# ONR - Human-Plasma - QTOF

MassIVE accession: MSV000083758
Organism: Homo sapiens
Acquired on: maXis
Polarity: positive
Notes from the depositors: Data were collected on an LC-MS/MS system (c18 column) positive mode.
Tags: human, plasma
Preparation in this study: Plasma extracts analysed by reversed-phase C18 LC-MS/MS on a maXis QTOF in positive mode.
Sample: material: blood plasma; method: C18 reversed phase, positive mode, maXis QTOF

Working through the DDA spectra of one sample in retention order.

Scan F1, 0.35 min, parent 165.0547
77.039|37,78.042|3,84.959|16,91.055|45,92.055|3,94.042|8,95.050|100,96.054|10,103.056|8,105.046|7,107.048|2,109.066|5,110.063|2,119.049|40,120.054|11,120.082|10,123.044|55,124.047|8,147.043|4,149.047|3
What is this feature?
Composition C9H9O3+; not identified further. Confidence 1.00.
Annotated peaks: 123.044 C7H7O2+ | 119.049 C8H7O+ | 109.066 C7H9O+ | 95.050 C6H7O+ | 91.055 C7H7+ | 77.039 C6H5+

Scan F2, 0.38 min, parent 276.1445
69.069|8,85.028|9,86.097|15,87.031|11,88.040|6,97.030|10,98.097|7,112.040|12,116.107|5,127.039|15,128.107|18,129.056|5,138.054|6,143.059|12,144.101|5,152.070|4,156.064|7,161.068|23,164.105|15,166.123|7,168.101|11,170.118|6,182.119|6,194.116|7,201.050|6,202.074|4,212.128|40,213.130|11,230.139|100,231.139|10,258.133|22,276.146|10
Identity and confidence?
Composition C12H22NO6+; not identified further. Class: Carboxylic acids and derivatives. Confidence 1.00.
Ranked candidates for C12H23NO7 [M+H-H2O]+: CC(C)CC(NCC(=O)C(O)C(O)C(O)CO)C(=O)O (18%) | CC(C)CC(NC(C=O)C(O)C(O)C(O)CO)C(=O)O (16%) | not listed (66%)
Annotated peaks: 276.146 C12H22NO6+ precursor | 230.139 C11H20NO4+ | 212.128 C11H18NO3+ | 182.119 C10H16NO2+ | 170.118 C9H16NO2+ | 166.123 C10H16NO+ | 128.107 C7H14NO+ | 127.039 C6H7O3+ | 116.107 C6H14NO+ | 112.040 C5H6NO2+ | 98.097 C6H12N+ | 88.040 C3H6NO2+ | 86.097 C5H12N+ | 85.028 C4H5O2+ | 69.069 C5H9+

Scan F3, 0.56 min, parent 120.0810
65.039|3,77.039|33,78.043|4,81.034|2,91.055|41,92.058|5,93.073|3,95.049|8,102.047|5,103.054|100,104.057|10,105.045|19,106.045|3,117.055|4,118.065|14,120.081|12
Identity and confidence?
Composition C8H10N+; not identified further. Confidence 1.00.
Annotated peaks: 120.081 C8H10N+ precursor | 103.054 C8H7+ | 91.055 C7H7+ | 77.039 C6H5+

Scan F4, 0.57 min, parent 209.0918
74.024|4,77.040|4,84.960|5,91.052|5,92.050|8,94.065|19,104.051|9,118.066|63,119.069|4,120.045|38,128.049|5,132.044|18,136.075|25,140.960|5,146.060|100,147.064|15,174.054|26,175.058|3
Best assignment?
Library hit: Kynurenine; C10H12N2O3; [M+H]+; Nc1ccccc1C(=O)CC(N)C(=O)O. (Organic oxygen compounds > Organooxygen compounds).
Annotated peaks: 146.060 C9H8NO+ | 132.044 C8H6NO+ | 120.045 C7H6NO+ (piece *C(=O)c1ccccc1N) | 118.066 C8H8N+ | 94.065 C6H8N+ (piece *c1ccccc1N) | 74.024 C2H4NO2+

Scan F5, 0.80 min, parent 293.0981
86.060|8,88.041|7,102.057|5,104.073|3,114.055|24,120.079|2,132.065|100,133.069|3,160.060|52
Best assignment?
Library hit: EDTA; C10H16N2O8; [M+H]+; O=C(O)CN(CCN(CC(=O)O)CC(=O)O)CC(=O)O. Class: Organic acids and derivatives / Carboxylic acids and derivatives.
Annotated peaks: 160.060 C6H10NO4+ (piece *CCN(CC(=O)O)CC(=O)O) | 132.065 C5H10NO3+ | 114.055 C5H8NO2+ | 86.060 C4H8NO+

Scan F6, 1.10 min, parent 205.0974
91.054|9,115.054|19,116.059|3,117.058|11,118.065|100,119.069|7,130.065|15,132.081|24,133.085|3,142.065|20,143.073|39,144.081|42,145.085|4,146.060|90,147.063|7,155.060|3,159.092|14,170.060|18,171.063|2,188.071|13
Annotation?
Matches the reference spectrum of Tryptophan. Formula C11H12N2O2, ion [M+H]+, structure NC(Cc1c[nH]c2ccccc12)C(=O)O.
Annotated peaks: 188.071 C11H10NO2+ | 170.060 C11H8NO+ | 159.092 C10H11N2+ tryptophan immonium | 146.060 C9H8NO+ | 144.081 C10H10N+ | 143.073 C10H9N+• | 142.065 C10H8N+ | 132.081 C9H10N+ (piece *Cc1c[nH]c2ccccc12) | 130.065 C9H8N+ indolylmethyl (quinolinium) | 118.065 C8H8N+ (piece *c1c[nH]c2ccccc12) | 117.058 C8H7N+• | 115.054 C9H7+ | 91.054 C7H7+

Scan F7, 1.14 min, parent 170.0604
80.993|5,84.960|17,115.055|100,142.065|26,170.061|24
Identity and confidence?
Composition C11H8NO+; not identified further. Confidence 1.00.
Ranked candidates for C11H9NO2 [M+H-H2O]+: Indoleacrylic acid, O=C(O)C=Cc1c[nH]c2ccccc12 (30%) | 3-amino-2-naphthoic acid, Nc1cc2ccccc2cc1C(=O)O (8%) | not listed (62%)
Annotated peaks: 170.061 C11H8NO+ precursor | 142.065 C10H8N+ | 115.055 C9H7+

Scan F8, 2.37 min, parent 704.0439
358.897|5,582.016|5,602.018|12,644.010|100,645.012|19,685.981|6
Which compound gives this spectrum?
Formula C19H21ClF3N3O20 ([M+H]+), rings plus double bonds: 9. No structure assigned.

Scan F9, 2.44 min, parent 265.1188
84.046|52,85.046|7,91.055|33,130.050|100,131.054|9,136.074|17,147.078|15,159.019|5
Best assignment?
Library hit: Phenylacetylglutamine; C13H16N2O4; [M+H]+; NC(=O)CCC(NC(=O)Cc1ccccc1)C(=O)O. Belongs to Organic acids and derivatives / Carboxylic acids and derivatives.
Annotated peaks: 130.050 C5H8NO3+ (piece *C(CCC(N)=O)C(=O)O) | 91.055 C7H7+ benzyl/tropylium

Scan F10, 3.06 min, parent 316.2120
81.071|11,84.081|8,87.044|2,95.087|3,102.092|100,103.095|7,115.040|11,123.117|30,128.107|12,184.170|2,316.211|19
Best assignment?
C16H30NO5+; most likely C16H29NO5 as [M+H]+. No structure assigned. Confidence 0.91.
Ranked candidates for C16H29NO5 [M+H]+: COC(=O)CCC(=O)OCCN1C(C)(C)CC(O)CC1(C)C (11%) | CC1(C)CC(OC(=O)CCCC(=O)O)CC(C)(C)N1CCO (in silico) (3%) | COC(=O)CCC(=O)OC1CC(C)(C)N(CCO)C(C)(C)C1 (in silico) (3%) | not listed (83%)
Annotated peaks: 316.211 C16H30NO5+ precursor | 128.107 C7H14NO+ | 123.117 C9H15+ | 115.040 C5H7O3+ | 102.092 C5H12NO+ | 84.081 C5H10N+ | 81.071 C6H9+

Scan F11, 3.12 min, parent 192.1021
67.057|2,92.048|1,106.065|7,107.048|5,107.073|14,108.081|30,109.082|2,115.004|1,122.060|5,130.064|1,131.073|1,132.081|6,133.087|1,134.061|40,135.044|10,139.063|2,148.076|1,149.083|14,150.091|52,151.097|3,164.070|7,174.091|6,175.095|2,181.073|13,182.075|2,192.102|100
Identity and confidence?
Composition C11H14NO2+; not identified further. Class: Pyridines and derivatives. Confidence 1.00.
Annotated peaks: 192.102 C11H14NO2+ precursor | 174.091 C11H12NO+ | 164.070 C9H10NO2+ | 150.091 C9H12NO+ | 135.044 C8H7O2+ | 134.061 C8H8NO+ | 132.081 C9H10N+ | 122.060 C7H8NO+ | 108.081 C7H10N+ | 107.073 C7H9N+• | 106.065 C7H8N+

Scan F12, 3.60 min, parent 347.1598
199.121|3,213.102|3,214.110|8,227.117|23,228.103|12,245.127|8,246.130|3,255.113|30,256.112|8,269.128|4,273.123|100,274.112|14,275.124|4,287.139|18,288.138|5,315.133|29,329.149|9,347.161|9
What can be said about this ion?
C18H23N2O5+; most likely C18H22N2O5 as [M+H]+. No structure assigned. Confidence 0.96.
Annotated peaks: 347.161 C18H23N2O5+ precursor | 329.149 C18H21N2O4+ | 287.139 C16H19N2O3+ | 274.112 C18H14N2O+• | 273.123 C15H17N2O3+ | 255.113 C15H15N2O2+ | 228.103 C14H14NO2+ | 227.117 C14H15N2O+

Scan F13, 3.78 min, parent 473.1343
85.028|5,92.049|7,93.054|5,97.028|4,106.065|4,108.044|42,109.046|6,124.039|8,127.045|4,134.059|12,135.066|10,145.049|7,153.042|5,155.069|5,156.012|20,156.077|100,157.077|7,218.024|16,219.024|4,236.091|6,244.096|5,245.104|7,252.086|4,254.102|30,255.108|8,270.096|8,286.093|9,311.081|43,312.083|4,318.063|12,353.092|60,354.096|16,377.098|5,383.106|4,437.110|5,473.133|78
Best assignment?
C18H25N4O9S+; most likely C18H24N4O9S as [M+H]+. No structure assigned. Class: Benzene and substituted derivatives. Confidence 0.99.
Ranked candidates for C18H24N4O9S [M+H]+: COc1cc(NS(=O)(=O)c2ccc(NC3OC(CO)C(O)C(O)C3O)cc2)nc(OC)n1 (in silico) (18%) | not listed (82%)
Annotated peaks: 473.133 C18H25N4O9S+ precursor | 377.098 C17H17N2O8+ | 318.063 C10H14N4O6S+• | 311.081 C12H15N4O4S+ | 286.093 C12H16NO7+ | 254.102 C12H16NO5+ | 245.104 C12H13N4O2+ | 236.091 C12H14NO4+ | 157.077 C10H9N2+ | 156.077 C6H10N3O2+ | 156.012 C6H6NO2S+ | 134.059 C6H6N4+• | 124.039 C6H6NO2+ | 108.044 C6H6NO+ | 106.065 C7H8N+ | 93.054 C3H9O3+ | 92.049 C6H6N+ | 85.028 C4H5O2+

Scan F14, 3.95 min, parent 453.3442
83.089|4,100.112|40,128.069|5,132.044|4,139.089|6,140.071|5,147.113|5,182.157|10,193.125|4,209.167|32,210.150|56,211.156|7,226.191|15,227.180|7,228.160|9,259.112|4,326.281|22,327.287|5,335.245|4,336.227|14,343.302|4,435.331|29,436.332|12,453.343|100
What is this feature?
Composition C24H45N4O4+; not identified further. Class: Lactams. Confidence 1.00.
Annotated peaks: 453.343 C24H45N4O4+ precursor | 335.245 C18H31N4O2+ | 326.281 C18H36N3O2+ | 228.160 C12H22NO3+ | 227.180 C17H23+ | 211.156 C10H19N4O+ | 210.150 C12H20NO2+ | 147.113 C6H15N2O2+ | 140.071 C7H10NO2+ | 132.044 C8H6NO+ | 100.112 C6H14N+

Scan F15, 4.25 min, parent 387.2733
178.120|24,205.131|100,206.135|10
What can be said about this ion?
Composition C20H36N4NaO2+; not identified further. Confidence 0.98.
Annotated peaks: 205.131 C10H18N2NaO+ | 178.120 C9H17NNaO+

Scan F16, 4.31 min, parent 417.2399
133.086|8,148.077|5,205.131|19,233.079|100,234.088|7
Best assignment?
Not annotated.

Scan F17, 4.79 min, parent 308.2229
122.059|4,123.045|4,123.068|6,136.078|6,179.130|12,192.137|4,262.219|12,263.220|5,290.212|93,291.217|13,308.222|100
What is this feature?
C18H30NO3+; most likely C18H29NO3 as [M+H]+. No structure assigned. Class: Pyridines and derivatives. Confidence 1.00.
Annotated peaks: 308.222 C18H30NO3+ precursor | 290.212 C18H28NO2+ | 179.130 C11H17NO+• | 123.045 C7H7O2+

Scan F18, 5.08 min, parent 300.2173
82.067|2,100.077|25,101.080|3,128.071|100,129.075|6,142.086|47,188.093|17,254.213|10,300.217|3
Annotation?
C16H30NO4+; most likely C16H29NO4 as [M+H]+. No structure assigned. Class: Carboxylic acids and derivatives. Confidence 0.98.
Ranked candidates for C16H29NO4 [M+H]+: 4-(2-ethylhexoxy)-4-oxo-2-pyrrolidin-1-ylbutanoic acid, CCCCC(CC)COC(=O)CC(C(=O)O)N1CCCC1 (22%) | CCCCC(CC)COC(=O)CCN1CCCC1C(=O)O (in silico) (8%) | not listed (70%)
Annotated peaks: 300.217 C16H30NO4+ precursor | 254.213 C15H28NO2+ | 188.093 C8H14NO4+ | 142.086 C7H12NO2+ | 128.071 C6H10NO2+ | 100.077 C5H10NO+
